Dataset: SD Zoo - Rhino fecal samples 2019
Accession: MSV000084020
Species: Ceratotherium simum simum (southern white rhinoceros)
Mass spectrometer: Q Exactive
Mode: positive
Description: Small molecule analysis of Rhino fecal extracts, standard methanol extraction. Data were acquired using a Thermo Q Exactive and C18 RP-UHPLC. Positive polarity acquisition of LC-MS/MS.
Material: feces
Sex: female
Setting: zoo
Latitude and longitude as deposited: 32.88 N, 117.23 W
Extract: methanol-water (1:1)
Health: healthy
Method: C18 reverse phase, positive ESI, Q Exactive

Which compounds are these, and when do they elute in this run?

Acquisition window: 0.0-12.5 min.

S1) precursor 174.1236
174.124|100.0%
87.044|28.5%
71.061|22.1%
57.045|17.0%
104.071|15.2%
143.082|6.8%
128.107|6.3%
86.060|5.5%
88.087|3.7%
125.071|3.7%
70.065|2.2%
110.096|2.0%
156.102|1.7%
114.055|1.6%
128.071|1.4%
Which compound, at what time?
C7H16N3O2+; most likely C7H15N3O2 as [M+H]+. No structure assigned. Estimated probability 0.91. It comes off at 0.37 min.
Structure candidates for C7H15N3O2 [M+H]+, most likely first: CN=C(NC)NCCCC(=O)O (in silico) 21%; other 79%
Peak formulas, by exact mass: 174.124 C7H16N3O2+ precursor; 143.082 C6H11N2O2+ (loss of CH5N); 128.071 C6H10NO2+ (loss of CH6N2); 125.071 C6H9N2O+ (loss of CH7NO); 114.055 C5H8NO2+ (loss of C2H8N2); 104.071 C4H10NO2+ (loss of C3H6N2); 88.087 C3H10N3+ (loss of C4H6O2); 87.044 C4H7O2+ (loss of C3H9N3); 86.060 C4H8NO+ (loss of C3H8N2O); 71.061 C3H7N2+; 70.065 C4H8N+; 57.045 C2H5N2+

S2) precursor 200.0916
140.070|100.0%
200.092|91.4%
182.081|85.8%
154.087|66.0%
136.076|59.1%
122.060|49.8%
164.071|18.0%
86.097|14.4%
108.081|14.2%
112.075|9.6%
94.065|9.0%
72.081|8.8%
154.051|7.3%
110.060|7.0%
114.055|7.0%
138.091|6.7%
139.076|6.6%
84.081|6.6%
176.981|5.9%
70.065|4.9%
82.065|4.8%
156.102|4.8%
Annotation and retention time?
Composition C9H14NO4+; not identified further. Estimated probability 1.00. It comes off at 0.49 min.
Peak formulas, by exact mass: 200.092 C9H14NO4+ precursor; 182.081 C9H12NO3+ (loss of H2O); 164.071 C9H10NO2+ (loss of 2 H2O); 156.102 C8H14NO2+ (loss of CO2); 154.087 C8H12NO2+ (loss of CH2O2); 154.051 C7H8NO3+ (loss of C2H6O); 140.070 C7H10NO2+ (loss of C2H4O2); 139.076 C8H11O2+ (loss of CH3NO2); 138.091 C8H12NO+ (loss of CH2O3); 136.076 C8H10NO+ (loss of CH2O2 + H2O); 122.060 C7H8NO+ (loss of C2H6O3); 114.055 C5H8NO2+ (loss of C4H6O2); 112.075 C6H10NO+ (loss of C3H4O3); 110.060 C6H8NO+ (loss of C3H6O3); 108.081 C7H10N+ (loss of C2H4O4); 94.065 C6H8N+; 86.097 C5H12N+; 84.081 C5H10N+; 82.065 C5H8N+; 72.081 C4H10N+; 70.065 C4H8N+

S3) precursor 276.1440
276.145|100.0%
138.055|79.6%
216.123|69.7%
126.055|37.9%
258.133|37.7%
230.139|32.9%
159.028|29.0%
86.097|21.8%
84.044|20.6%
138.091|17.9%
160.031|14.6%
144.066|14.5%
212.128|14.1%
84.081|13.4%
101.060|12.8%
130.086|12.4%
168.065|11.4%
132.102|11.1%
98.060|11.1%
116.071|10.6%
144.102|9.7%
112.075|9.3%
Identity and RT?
Composition C12H22NO6+; not identified further. Class: Carboxylic acids and derivatives. Estimated probability 1.00. It comes off at 0.39 min.
Structure candidates for C12H23NO7 [M+H-H2O]+, most likely first: CC(C)CC(NC(C=O)C(O)C(O)C(O)CO)C(=O)O 25%; CC(C)CC(NCC(=O)C(O)C(O)C(O)CO)C(=O)O 6%; other 69%
Peak formulas, by exact mass: 276.145 C12H22NO6+ precursor; 258.133 C12H20NO5+ (loss of H2O); 230.139 C11H20NO4+ (loss of CH2O2); 216.123 C10H18NO4+ (loss of C2H4O2); 212.128 C11H18NO3+ (loss of CH2O2 + H2O); 159.028 C6H7O5+; 144.102 C7H14NO2+; 144.066 C6H10NO3+; 138.091 C8H12NO+; 138.055 C7H8NO2+; 132.102 C6H14NO2+; 130.086 C6H12NO2+; 126.055 C6H8NO2+; 116.071 C5H10NO2+; 112.075 C6H10NO+; 101.060 C5H9O2+; 98.060 C5H8NO+; 86.097 C5H12N+; 84.081 C5H10N+; 84.044 C4H6NO+

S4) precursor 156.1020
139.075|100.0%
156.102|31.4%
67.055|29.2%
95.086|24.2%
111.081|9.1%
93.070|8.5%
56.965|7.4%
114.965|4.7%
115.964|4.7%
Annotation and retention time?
Composition C8H14NO2+; not identified further. Estimated probability 0.99. It comes off at 2.02 min.
Peak formulas, by exact mass: 156.102 C8H14NO2+ precursor; 139.075 C8H11O2+ (loss of NH3); 111.081 C7H11O+ (loss of CH3NO); 95.086 C7H11+ (loss of CH3NO2); 93.070 C7H9+ (loss of CH5NO2); 67.055 C5H7+ (loss of C3H7NO2)

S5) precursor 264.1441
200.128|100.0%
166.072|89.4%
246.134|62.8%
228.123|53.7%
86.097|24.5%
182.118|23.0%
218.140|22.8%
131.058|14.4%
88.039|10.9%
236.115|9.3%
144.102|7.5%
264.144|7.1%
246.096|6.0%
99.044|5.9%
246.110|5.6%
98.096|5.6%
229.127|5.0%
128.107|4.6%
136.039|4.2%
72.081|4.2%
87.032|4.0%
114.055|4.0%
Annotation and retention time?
C11H22NO6+; most likely C11H21NO6 as [M+H]+. No structure assigned. Estimated probability 0.94. It comes off at 0.40 min.
Structure candidates for C11H21NO6 [M+H]+, most likely first: CC(C)CC(NCC(=O)C(O)C(O)CO)C(=O)O 19%; CC(C)CC(NCC1(O)OCC(O)C1O)C(=O)O (in silico) 6%; other 75%
Peak formulas, by exact mass: 264.144 C11H22NO6+ precursor; 246.134 C11H20NO5+ (loss of H2O); 228.123 C11H18NO4+ (loss of 2 H2O); 200.128 C10H18NO3+ (loss of CH2O2 + H2O); 182.118 C10H16NO2+ (loss of CH6O4); 144.102 C7H14NO2+; 136.039 C7H6NO2+; 128.107 C7H14NO+; 114.055 C5H8NO2+; 99.044 C5H7O2+; 98.096 C6H12N+; 88.039 C3H6NO2+; 86.097 C5H12N+; 72.081 C4H10N+

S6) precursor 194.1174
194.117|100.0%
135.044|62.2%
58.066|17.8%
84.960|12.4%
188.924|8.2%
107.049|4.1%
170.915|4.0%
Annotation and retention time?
Composition C11H16NO2+; not identified further. Estimated probability 1.00. It comes off at 1.06 min.
Structure candidates for C11H16NO2 [M]+, most likely first: (4-carboxyphenyl)methyl-trimethylazanium, C[N+](C)(C)Cc1ccc(C(=O)O)cc1 32%; (3-carboxyphenyl)methyl-trimethylazanium, C[N+](C)(C)Cc1cccc(C(=O)O)c1 5%; other 63%
Peak formulas, by exact mass: 194.117 C11H16NO2+ precursor; 135.044 C8H7O2+ (loss of C3H9N); 107.049 C7H7O+ (loss of C4H9NO); 58.066 C3H8N+

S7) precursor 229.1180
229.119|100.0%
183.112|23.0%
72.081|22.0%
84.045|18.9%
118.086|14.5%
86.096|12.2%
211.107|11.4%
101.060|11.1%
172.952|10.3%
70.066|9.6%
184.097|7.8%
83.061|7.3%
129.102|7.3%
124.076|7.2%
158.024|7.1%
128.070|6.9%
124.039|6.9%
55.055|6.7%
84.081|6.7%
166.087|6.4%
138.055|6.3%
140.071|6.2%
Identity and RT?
Composition C10H17N2O4+; not identified further. Estimated probability 1.00. It comes off at 0.43 min.
Peak formulas, by exact mass: 229.119 C10H17N2O4+ precursor; 211.107 C10H15N2O3+ (loss of H2O); 184.097 C9H14NO3+ (loss of CH3NO); 183.112 C9H15N2O2+ (loss of CH2O2); 166.087 C9H12NO2+ (loss of CH5NO2); 140.071 C7H10NO2+ (loss of C3H7NO2); 138.055 C7H8NO2+ (loss of C3H9NO2); 129.102 C6H13N2O+; 128.070 C6H10NO2+; 124.076 C7H10NO+; 124.039 C6H6NO2+; 118.086 C5H12NO2+; 101.060 C5H9O2+; 86.096 C5H12N+; 84.081 C5H10N+; 84.045 C4H6NO+; 83.061 C4H7N2+; 72.081 C4H10N+; 70.066 C4H8N+; 55.055 C4H7+

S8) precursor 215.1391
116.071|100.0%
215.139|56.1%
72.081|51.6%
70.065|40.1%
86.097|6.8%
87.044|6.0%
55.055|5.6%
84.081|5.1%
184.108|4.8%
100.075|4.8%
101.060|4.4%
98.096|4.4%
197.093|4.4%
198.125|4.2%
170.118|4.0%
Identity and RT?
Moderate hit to Valylproline, CC(C)C(N)C(=O)N1CCCC1C(=O)O; C10H18N2O3 as [M+H]+. The formula is firmer than the structure. It comes off at 0.42 min.
Peak formulas, by exact mass: 215.139 C10H19N2O3+ precursor; 116.071 C5H10NO2+ (loss of C5H9NO); 86.097 C5H12N+; 84.081 C5H10N+; 72.081 C4H10N+; 70.065 C4H8N+; 55.055 C4H7+

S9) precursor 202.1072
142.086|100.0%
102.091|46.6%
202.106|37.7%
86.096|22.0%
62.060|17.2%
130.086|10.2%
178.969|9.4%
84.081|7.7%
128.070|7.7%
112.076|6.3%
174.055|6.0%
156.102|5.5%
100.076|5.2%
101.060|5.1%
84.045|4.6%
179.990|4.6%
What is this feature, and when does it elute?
Composition C9H16NO4+; not identified further. Estimated probability 1.00. It comes off at 0.38 min.
Peak formulas, by exact mass: 202.106 C9H16NO4+ precursor; 156.102 C8H14NO2+ (loss of CH2O2); 142.086 C7H12NO2+ (loss of C2H4O2); 130.086 C6H12NO2+ (loss of C3H4O2); 128.070 C6H10NO2+ (loss of C3H6O2); 112.076 C6H10NO+ (loss of C3H6O3); 102.091 C5H12NO+; 101.060 C5H9O2+; 100.076 C5H10NO+; 86.096 C5H12N+; 84.081 C5H10N+; 84.045 C4H6NO+; 62.060 C2H8NO+

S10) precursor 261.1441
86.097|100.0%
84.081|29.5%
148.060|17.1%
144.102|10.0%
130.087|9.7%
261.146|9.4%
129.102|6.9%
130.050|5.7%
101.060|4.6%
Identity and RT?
C11H21N2O5+; most likely C11H20N2O5 as [M+H]+. No structure assigned. Class: Carboxylic acids and derivatives. Estimated probability 0.98. It comes off at 0.41 min.
Structure candidates for C11H20N2O5 [M+H]+, most likely first: Leu-Glu, CC(C)CC(N)C(=O)NC(CCC(=O)O)C(=O)O 11%; Isoleucylglutamate, CCC(C)C(N)C(=O)NC(CCC(=O)O)C(=O)O 5%; other 84%
Peak formulas, by exact mass: 261.146 C11H21N2O5+ precursor; 148.060 C5H10NO4+; 144.102 C7H14NO2+; 130.087 C6H12NO2+; 130.050 C5H8NO3+; 129.102 C6H13N2O+; 101.060 C5H9O2+; 86.097 C5H12N+; 84.081 C5H10N+

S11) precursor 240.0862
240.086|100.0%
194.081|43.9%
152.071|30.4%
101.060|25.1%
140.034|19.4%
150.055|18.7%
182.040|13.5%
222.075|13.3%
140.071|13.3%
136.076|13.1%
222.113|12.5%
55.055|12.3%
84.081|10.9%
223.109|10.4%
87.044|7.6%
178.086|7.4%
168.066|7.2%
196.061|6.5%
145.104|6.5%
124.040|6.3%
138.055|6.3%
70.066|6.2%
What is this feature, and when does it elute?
Ion formula probably C11H14NO5+. Estimated probability 0.79. It comes off at 0.42 min.
Peak formulas, by exact mass: 240.086 C11H14NO5+ precursor; 222.075 C11H12NO4+ (loss of H2O); 196.061 C9H10NO4+ (loss of C2H4O); 194.081 C10H12NO3+ (loss of CH2O2); 178.086 C10H12NO2+ (loss of CH2O3); 168.066 C8H10NO3+ (loss of C3H4O2); 152.071 C8H10NO2+ (loss of C3H4O3); 150.055 C8H8NO2+ (loss of C3H6O3); 140.071 C7H10NO2+; 140.034 C6H6NO3+; 138.055 C7H8NO2+; 136.076 C8H10NO+; 124.040 C6H6NO2+; 101.060 C5H9O2+; 87.044 C4H7O2+; 84.081 C5H10N+; 70.066 C4H8N+; 55.055 C4H7+

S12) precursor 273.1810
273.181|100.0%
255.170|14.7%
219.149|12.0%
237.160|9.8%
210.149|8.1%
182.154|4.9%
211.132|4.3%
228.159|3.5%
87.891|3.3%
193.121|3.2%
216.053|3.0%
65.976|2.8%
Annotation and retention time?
Composition C13H25N2O4+; not identified further. Estimated probability 0.99. It comes off at 2.35 min.
Peak formulas, by exact mass: 273.181 C13H25N2O4+ precursor; 255.170 C13H23N2O3+ (loss of H2O); 237.160 C13H21N2O2+ (loss of 2 H2O); 228.159 C12H22NO3+ (loss of CH3NO); 219.149 C13H19N2O+ (loss of 3 H2O); 211.132 C12H19O3+ (loss of CH6N2O); 210.149 C12H20NO2+ (loss of CH5NO2); 182.154 C11H20NO+ (loss of C2H5NO3)

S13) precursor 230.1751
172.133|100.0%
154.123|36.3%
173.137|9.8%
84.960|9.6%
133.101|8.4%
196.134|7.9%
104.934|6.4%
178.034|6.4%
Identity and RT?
C12H24NO3+; most likely C12H23NO3 as [M+H]+. No structure assigned. Estimated probability 0.96. It comes off at 2.12 min.
Peak formulas, by exact mass: 196.134 C11H18NO2+ (loss of CH6O); 172.133 C9H18NO2+ (loss of C3H6O); 154.123 C9H16NO+ (loss of C3H8O2); 133.101 C10H13+ (loss of C2H11NO3)

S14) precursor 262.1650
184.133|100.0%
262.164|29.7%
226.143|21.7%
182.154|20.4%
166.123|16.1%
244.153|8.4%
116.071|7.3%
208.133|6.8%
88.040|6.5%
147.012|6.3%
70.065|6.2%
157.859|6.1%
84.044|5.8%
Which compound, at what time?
C12H24NO5+; most likely C12H23NO5 as [M+H]+. No structure assigned. Estimated probability 0.95. It comes off at 2.10 min.
Peak formulas, by exact mass: 262.164 C12H24NO5+ precursor; 226.143 C12H20NO3+ (loss of 2 H2O); 208.133 C12H18NO2+ (loss of 3 H2O); 184.133 C10H18NO2+ (loss of C2H6O3); 182.154 C11H20NO+ (loss of CH4O4); 166.123 C10H16NO+ (loss of C2H8O4); 116.071 C5H10NO2+; 88.040 C3H6NO2+; 84.044 C4H6NO+; 70.065 C4H8N+

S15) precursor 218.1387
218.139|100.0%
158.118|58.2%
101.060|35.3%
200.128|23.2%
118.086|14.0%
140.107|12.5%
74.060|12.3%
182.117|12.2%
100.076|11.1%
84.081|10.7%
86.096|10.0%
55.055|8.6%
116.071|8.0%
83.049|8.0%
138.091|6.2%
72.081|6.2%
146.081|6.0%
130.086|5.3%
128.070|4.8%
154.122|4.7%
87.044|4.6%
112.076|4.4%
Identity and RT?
Composition C10H20NO4+; not identified further. Estimated probability 1.00. It comes off at 0.40 min.
Peak formulas, by exact mass: 218.139 C10H20NO4+ precursor; 200.128 C10H18NO3+ (loss of H2O); 182.117 C10H16NO2+ (loss of 2 H2O); 158.118 C8H16NO2+ (loss of C2H4O2); 154.122 C9H16NO+ (loss of CH2O2 + H2O); 146.081 C6H12NO3+ (loss of C4H8O); 140.107 C8H14NO+ (loss of C2H6O3); 138.091 C8H12NO+ (loss of C2H8O3); 130.086 C6H12NO2+ (loss of C4H8O2); 128.070 C6H10NO2+ (loss of C4H10O2); 118.086 C5H12NO2+; 116.071 C5H10NO2+; 112.076 C6H10NO+; 101.060 C5H9O2+; 100.076 C5H10NO+; 87.044 C4H7O2+; 86.096 C5H12N+; 84.081 C5H10N+; 83.049 C5H7O+; 74.060 C3H8NO+; 72.081 C4H10N+; 55.055 C4H7+

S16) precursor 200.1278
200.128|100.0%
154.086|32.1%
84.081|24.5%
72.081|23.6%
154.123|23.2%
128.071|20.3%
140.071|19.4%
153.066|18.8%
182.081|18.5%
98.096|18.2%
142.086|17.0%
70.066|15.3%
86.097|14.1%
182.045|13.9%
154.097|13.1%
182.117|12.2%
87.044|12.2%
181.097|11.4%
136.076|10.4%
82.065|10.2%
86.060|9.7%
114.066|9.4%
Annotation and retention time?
Composition C10H18NO3+; not identified further. Estimated probability 0.99. It comes off at 0.41 min.
Peak formulas, by exact mass: 200.128 C10H18NO3+ precursor; 182.117 C10H16NO2+ (loss of H2O); 154.123 C9H16NO+ (loss of CH2O2); 154.086 C8H12NO2+ (loss of C2H6O); 142.086 C7H12NO2+ (loss of C3H6O); 140.071 C7H10NO2+ (loss of C3H8O); 136.076 C8H10NO+ (loss of C2H8O2); 128.071 C6H10NO2+ (loss of C4H8O); 98.096 C6H12N+; 87.044 C4H7O2+; 86.097 C5H12N+; 86.060 C4H8NO+; 84.081 C5H10N+; 82.065 C5H8N+; 72.081 C4H10N+; 70.066 C4H8N+

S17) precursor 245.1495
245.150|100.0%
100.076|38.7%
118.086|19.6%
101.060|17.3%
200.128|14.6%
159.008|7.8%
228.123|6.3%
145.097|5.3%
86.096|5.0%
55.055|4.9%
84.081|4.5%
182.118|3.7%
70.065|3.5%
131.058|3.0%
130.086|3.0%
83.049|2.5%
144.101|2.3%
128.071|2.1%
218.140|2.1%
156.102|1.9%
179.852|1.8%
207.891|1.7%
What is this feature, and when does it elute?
Composition C11H21N2O4+; not identified further. Class: Carboxylic acids and derivatives. Estimated probability 1.00. It comes off at 0.45 min.
Peak formulas, by exact mass: 245.150 C11H21N2O4+ precursor; 228.123 C11H18NO4+ (loss of NH3); 200.128 C10H18NO3+ (loss of CH3NO); 182.118 C10H16NO2+ (loss of CH5NO2); 156.102 C8H14NO2+ (loss of C3H7NO2); 145.097 C6H13N2O2+; 144.101 C7H14NO2+; 130.086 C6H12NO2+; 128.071 C6H10NO2+; 118.086 C5H12NO2+; 101.060 C5H9O2+; 100.076 C5H10NO+; 86.096 C5H12N+; 84.081 C5H10N+; 83.049 C5H7O+; 70.065 C4H8N+; 55.055 C4H7+

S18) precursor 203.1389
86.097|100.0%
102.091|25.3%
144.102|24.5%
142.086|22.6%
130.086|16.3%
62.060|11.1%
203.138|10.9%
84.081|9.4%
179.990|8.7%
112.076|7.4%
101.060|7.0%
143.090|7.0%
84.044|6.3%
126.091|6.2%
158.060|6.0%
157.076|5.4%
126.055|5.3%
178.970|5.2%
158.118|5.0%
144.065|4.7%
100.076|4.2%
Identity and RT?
Composition C9H19N2O3+; not identified further. Estimated probability 0.99. It comes off at 0.40 min.
Peak formulas, by exact mass: 203.138 C9H19N2O3+ precursor; 158.118 C8H16NO2+ (loss of CH3NO); 144.102 C7H14NO2+ (loss of C2H5NO); 144.065 C6H10NO3+ (loss of C3H9N); 142.086 C7H12NO2+ (loss of C2H7NO); 130.086 C6H12NO2+ (loss of C3H7NO); 126.091 C7H12NO+ (loss of C2H7NO2); 126.055 C6H8NO2+ (loss of C3H11NO); 112.076 C6H10NO+ (loss of C3H9NO2); 102.091 C5H12NO+; 101.060 C5H9O2+; 100.076 C5H10NO+; 86.097 C5H12N+; 84.081 C5H10N+; 84.044 C4H6NO+; 62.060 C2H8NO+

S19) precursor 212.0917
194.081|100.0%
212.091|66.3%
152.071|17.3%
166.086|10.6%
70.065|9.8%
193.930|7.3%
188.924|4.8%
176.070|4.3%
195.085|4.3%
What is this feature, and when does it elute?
C10H14NO4+; most likely C10H13NO4 as [M+H]+. No structure assigned. Estimated probability 0.90. It comes off at 0.38 min.
Structure candidates for C10H13NO4 [M+H]+, most likely first: 4-[2-formyl-5-(hydroxymethyl)pyrrol-1-yl]butanoic acid, O=Cc1ccc(CO)n1CCCC(=O)O 31%; other 69%
Peak formulas, by exact mass: 212.091 C10H14NO4+ precursor; 194.081 C10H12NO3+ (loss of H2O); 176.070 C10H10NO2+ (loss of 2 H2O); 166.086 C9H12NO2+ (loss of CH2O2); 152.071 C8H10NO2+ (loss of C2H4O2); 70.065 C4H8N+

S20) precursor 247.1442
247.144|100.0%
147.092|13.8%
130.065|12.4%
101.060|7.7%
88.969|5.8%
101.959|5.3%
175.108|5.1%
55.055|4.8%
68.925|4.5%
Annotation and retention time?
Composition C14H19N2O2+; not identified further. Estimated probability 0.99. It comes off at 2.36 min.
Peak formulas, by exact mass: 247.144 C14H19N2O2+ precursor; 147.092 C9H11N2+; 130.065 C9H8N+; 101.060 C5H9O2+; 55.055 C4H7+

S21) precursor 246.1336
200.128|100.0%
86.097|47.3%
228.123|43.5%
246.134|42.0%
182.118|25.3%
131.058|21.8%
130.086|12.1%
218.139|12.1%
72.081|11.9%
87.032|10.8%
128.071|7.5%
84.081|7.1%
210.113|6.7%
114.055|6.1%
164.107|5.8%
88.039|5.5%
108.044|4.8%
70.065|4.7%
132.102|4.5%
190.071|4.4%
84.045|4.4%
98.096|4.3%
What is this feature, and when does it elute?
Composition C11H20NO5+; not identified further. Class: Carboxylic acids and derivatives. Estimated probability 1.00. It comes off at 0.39 min.
Peak formulas, by exact mass: 246.134 C11H20NO5+ precursor; 228.123 C11H18NO4+ (loss of H2O); 218.139 C10H20NO4+ (loss of CO); 210.113 C11H16NO3+ (loss of 2 H2O); 200.128 C10H18NO3+ (loss of CH2O2); 190.071 C7H12NO5+ (loss of C4H8); 182.118 C10H16NO2+ (loss of CH2O2 + H2O); 164.107 C10H14NO+ (loss of CH6O4); 132.102 C6H14NO2+; 130.086 C6H12NO2+; 128.071 C6H10NO2+; 114.055 C5H8NO2+; 108.044 C6H6NO+; 98.096 C6H12N+; 88.039 C3H6NO2+; 86.097 C5H12N+; 84.081 C5H10N+; 84.045 C4H6NO+; 72.081 C4H10N+; 70.065 C4H8N+

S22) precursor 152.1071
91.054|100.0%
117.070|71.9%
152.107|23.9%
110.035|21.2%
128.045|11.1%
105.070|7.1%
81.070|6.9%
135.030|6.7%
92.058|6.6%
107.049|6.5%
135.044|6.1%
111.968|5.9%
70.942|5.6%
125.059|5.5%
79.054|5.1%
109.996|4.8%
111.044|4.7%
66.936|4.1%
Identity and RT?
Composition C9H14NO+; not identified further. Class: Benzene and substituted derivatives. Estimated probability 1.00. It comes off at 0.60 min.
Peak formulas, by exact mass: 152.107 C9H14NO+ precursor; 117.070 C9H9+ (loss of H2O + NH3); 107.049 C7H7O+ (loss of C2H7N); 105.070 C8H9+ (loss of CH5NO); 91.054 C7H7+ (loss of C2H7NO); 81.070 C6H9+ (loss of C3H5NO); 79.054 C6H7+ (loss of C3H7NO)

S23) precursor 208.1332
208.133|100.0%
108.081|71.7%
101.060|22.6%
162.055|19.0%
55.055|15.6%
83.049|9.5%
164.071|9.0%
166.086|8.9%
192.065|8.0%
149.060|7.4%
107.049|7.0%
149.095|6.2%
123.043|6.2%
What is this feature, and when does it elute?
Composition C12H18NO2+; not identified further. Estimated probability 1.00. It comes off at 0.54 min.
Peak formulas, by exact mass: 208.133 C12H18NO2+ precursor; 166.086 C9H12NO2+ (loss of C3H6); 164.071 C9H10NO2+ (loss of C3H8); 149.060 C9H9O2+ (loss of C3H9N); 123.043 C7H7O2+ (loss of C5H11N); 108.081 C7H10N+; 107.049 C7H7O+; 101.060 C5H9O2+; 83.049 C5H7O+; 55.055 C4H7+

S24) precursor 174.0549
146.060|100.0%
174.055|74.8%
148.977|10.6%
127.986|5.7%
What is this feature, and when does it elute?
C10H8NO2+; most likely C10H7NO2 as [M+H]+. No structure assigned. Estimated probability 0.96. It comes off at 1.53 min.
Structure candidates for C10H7NO2 [M+H]+, most likely first: N-Phenylmaleimide, O=C1C=CC(=O)N1c1ccccc1 28%; 2-quinolinecarboxylic acid, O=C(O)c1ccc2ccccc2n1 4%; other 68%
Peak formulas, by exact mass: 174.055 C10H8NO2+ precursor; 146.060 C9H8NO+ (loss of CO)
